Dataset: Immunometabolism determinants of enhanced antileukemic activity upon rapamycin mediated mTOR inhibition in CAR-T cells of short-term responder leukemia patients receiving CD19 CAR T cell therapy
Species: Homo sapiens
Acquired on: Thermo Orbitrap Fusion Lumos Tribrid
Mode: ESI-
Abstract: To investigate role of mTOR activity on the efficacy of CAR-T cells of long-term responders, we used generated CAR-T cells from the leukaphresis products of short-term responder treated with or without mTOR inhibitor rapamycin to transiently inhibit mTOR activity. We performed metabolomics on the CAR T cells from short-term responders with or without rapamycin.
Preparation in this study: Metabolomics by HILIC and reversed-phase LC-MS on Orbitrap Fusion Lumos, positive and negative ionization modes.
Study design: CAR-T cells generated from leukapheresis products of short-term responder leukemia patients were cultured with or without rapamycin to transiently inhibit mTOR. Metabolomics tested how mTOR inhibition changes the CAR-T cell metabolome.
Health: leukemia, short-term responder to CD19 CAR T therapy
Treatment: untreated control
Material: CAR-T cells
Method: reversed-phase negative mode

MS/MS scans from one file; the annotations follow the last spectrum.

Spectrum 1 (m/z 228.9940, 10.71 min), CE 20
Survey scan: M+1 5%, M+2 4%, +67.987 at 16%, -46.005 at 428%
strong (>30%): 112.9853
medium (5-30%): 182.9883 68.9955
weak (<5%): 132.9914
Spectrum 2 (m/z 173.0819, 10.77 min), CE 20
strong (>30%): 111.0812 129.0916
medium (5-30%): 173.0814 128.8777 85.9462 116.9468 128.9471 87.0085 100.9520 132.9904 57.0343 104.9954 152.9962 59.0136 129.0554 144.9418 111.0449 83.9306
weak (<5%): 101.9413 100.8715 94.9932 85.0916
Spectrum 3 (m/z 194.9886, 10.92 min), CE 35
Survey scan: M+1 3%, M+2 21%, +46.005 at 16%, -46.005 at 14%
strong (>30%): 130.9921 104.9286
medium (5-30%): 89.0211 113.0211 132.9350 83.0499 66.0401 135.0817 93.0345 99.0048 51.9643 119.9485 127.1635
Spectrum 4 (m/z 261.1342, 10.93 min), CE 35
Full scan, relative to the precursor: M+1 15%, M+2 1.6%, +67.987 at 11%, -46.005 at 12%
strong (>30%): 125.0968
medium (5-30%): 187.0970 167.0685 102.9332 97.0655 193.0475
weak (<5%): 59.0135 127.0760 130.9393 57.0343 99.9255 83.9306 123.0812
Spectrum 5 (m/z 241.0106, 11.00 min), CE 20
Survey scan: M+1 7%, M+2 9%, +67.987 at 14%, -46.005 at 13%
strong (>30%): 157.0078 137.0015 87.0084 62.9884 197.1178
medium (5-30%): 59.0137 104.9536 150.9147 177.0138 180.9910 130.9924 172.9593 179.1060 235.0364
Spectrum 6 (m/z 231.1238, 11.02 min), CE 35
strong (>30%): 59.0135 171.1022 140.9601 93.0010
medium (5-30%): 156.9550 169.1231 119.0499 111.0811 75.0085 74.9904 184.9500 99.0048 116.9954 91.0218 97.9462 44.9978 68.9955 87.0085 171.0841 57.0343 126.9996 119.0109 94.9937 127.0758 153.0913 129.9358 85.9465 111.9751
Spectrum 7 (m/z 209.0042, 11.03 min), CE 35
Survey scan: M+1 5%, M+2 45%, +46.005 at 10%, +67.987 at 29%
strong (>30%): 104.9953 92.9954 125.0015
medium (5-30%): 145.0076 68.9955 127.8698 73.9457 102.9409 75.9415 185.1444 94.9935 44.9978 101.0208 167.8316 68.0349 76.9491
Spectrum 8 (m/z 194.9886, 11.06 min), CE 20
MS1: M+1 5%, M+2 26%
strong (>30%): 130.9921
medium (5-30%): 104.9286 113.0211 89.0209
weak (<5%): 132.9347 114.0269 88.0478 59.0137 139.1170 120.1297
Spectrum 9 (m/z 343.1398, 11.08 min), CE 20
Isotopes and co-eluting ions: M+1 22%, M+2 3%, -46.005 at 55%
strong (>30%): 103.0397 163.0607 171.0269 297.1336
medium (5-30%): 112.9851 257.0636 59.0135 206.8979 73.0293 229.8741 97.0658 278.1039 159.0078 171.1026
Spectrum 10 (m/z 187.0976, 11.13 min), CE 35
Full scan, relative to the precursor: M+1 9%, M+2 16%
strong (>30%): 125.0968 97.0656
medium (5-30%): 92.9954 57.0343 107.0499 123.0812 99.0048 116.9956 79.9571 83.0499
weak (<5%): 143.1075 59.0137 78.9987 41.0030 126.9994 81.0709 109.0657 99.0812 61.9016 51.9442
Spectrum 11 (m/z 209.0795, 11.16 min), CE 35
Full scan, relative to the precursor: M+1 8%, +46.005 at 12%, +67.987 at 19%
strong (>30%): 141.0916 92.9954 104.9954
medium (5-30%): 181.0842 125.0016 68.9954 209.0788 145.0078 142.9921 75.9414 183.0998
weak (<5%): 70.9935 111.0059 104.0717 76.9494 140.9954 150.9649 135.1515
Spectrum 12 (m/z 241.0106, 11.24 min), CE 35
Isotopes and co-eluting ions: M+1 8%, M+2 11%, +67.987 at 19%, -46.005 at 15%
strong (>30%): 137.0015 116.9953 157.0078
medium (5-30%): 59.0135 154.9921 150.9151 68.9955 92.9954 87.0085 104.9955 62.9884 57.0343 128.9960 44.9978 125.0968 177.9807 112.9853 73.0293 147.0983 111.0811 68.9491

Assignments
1 (228.9940): Composition C4H3F6O4-; not identified further. Class: Organooxygen compounds.
Peak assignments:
- 182.9883 = C3HF6O2- (loss of CH2O2)
- 112.9853 = C2F3O2-
- 68.9955 = CF3-
2 (173.0819): Composition C8H13O4-; not identified further.
Peak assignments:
- 173.0814 = precursor
- 129.0916 = C7H13O2- (loss of CO2)
- 129.0554 = C6H9O3- (loss of C2H4O)
- 111.0812 = C7H11O- (loss of CH2O3)
- 111.0449 = C6H7O2- (loss of C2H6O2)
- 87.0085 = C3H3O3- (loss of C5H10O)
- 59.0136 = C2H3O2-
- 57.0343 = C3H5O-
3 (194.9886): Composition C4HF6O2-; not identified further.
Peak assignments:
- 130.9921 = C3F5- (loss of CHFO2)
4 (261.1342): Composition C12H21O6-; not identified further. Class: Hydroxy acids and derivatives.
Peak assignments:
- 187.0970 = C9H15O4- (loss of C3H6O2)
- 125.0968 = C8H13O-
- 97.0655 = C6H9O-
- 59.0135 = C2H3O2-
5 (241.0106): Composition C6H4F7O2-; not identified further.
Peak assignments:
- 177.0138 = C5H3F6- (loss of CHFO2)
- 157.0078 = C5H2F5- (loss of CH2F2O2)
- 137.0015 = C5HF4-
- 62.9884 = CFO2-
- 59.0137 = C2H3O2-
6 (231.1238): Composition C11H19O5-; not identified further.
Peak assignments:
- 171.1022 = C9H15O3- (loss of C2H4O2)
- 169.1231 = C10H17O2- (loss of CH2O3)
- 153.0913 = C9H13O2- (loss of C2H6O3)
- 127.0758 = C7H11O2-
- 119.0499 = C8H7O-
- 111.0811 = C7H11O-
- 87.0085 = C3H3O3-
- 75.0085 = C2H3O3-
- 59.0135 = C2H3O2-
- 57.0343 = C3H5O-
- 44.9978 = CHO2-
7 (209.0042): Composition C5H3F6O2-; not identified further.
Peak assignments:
- 145.0076 = C4H2F5- (loss of CHFO2)
- 125.0015 = C4HF4- (loss of CH2F2O2)
- 104.9953 = C4F3-
- 101.0208 = C5H3F2-
- 92.9954 = C3F3-
- 68.9955 = CF3-
- 44.9978 = CHO2-
8 (194.9886): Ion C4HF6O2-, likely [M-H]- of C4H2F6O2; structure open.
Chance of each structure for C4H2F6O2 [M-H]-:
- 0.40 3,3,3-trifluoro-2-(trifluoromethyl)propanoic acid, O=C(O)C(C(F)(F)F)C(F)(F)F
- 0.03 2,2,3,3,4,4-hexafluorobutanoic acid, O=C(O)C(F)(F)C(F)(F)C(F)F
- 0.57 not listed
Peak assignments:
- 130.9921 = C3F5- (loss of CHFO2)
9 (343.1398): Composition C16H23O8-; not identified further.
Peak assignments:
- 297.1336 = C15H21O6- (loss of CH2O2)
- 171.1026 = C9H15O3-
- 163.0607 = C6H11O5-
- 103.0397 = C4H7O3-
- 97.0658 = C6H9O-
- 73.0293 = C3H5O2-
- 59.0135 = C2H3O2-
10 (187.0976): Ion C9H15O4-, likely [M-H]- of C9H16O4; structure open.
Chance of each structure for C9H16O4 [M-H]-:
- 0.30 Azelaic acid, O=C(O)CCCCCCCC(=O)O
- 0.13 3,4-dimethylheptanedioic acid, CC(CCC(=O)O)C(C)CC(=O)O
- 0.07 4-methyloctanedioic acid, CC(CCCC(=O)O)CCC(=O)O
- 0.50 not listed
Peak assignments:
- 143.1075 = C8H15O2- (loss of CO2)
- 125.0968 = C8H13O- (loss of CH2O3)
- 123.0812 = C8H11O- (loss of CH2O2 + H2O)
- 107.0499 = C7H7O- (loss of C2H8O3)
- 97.0656 = C6H9O- (loss of C3H6O3)
- 83.0499 = C5H7O-
- 59.0137 = C2H3O2-
- 57.0343 = C3H5O-
11 (209.0795): Composition C9H14NaO4-; not identified further. This ion alone may not settle the call.
Peak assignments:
- 209.0788 = precursor
- 181.0842 = C8H14NaO3- (loss of CO)
- 141.0916 = C8H13O2- (loss of CHNaO2)
- 104.9954 = C4H2NaO2-
- 92.9954 = C3H2NaO2-
- 68.9954 = CH2NaO2-
12 (241.0106): Composition C6H4F7O2-; not identified further.
Peak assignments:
- 157.0078 = C5H2F5- (loss of CH2F2O2)
- 154.9921 = C5F5- (loss of CH4F2O2)
- 137.0015 = C5HF4-
- 116.9953 = C5F3-
- 112.9853 = C2F3O2-
- 104.9955 = C4F3-
- 92.9954 = C3F3-
- 68.9955 = CF3-
- 62.9884 = CFO2-
- 59.0135 = C2H3O2-
- 44.9978 = CHO2-
